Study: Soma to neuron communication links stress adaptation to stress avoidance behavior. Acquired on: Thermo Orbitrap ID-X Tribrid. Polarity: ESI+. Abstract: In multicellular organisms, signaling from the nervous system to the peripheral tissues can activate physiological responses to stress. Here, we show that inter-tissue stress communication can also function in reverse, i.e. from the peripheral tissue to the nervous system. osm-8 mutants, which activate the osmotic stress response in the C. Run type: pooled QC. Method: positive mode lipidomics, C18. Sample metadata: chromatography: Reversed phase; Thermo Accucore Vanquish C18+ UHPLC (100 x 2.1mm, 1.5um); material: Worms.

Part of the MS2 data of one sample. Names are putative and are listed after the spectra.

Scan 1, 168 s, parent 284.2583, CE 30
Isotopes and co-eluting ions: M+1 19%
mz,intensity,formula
284.259,35,C17H34NO2+ precursor
267.232,7,C17H31O2+
202.197,6,
83.085,5,C6H11+
62.060,100,C2H8NO+
Scan 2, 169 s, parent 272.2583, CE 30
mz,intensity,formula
209.119,24,
167.106,42,
123.117,21,C9H15+
111.044,23,
62.060,100,C2H8NO+
Scan 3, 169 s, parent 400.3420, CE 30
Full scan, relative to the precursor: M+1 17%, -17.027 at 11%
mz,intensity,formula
400.342,100,C23H46NO4+ precursor
341.270,21,
123.116,16,C9H15+
102.127,10,C6H16N+
85.028,94,C4H5O2+
67.097,9,
61.918,8,
60.081,15,C3H10N+

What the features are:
1 (284.2583): Composition C17H34NO2+; not identified further.
2 (272.2583): Composition C16H34NO2+; not identified further.
Structure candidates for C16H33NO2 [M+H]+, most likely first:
Myristoyl Ethanolamide, CCCCCCCCCCCCCC(=O)NCCO: 0.14
none of these: 0.86
3 (400.3420): Composition C23H46NO4+; not identified further. Confidence 1.00.
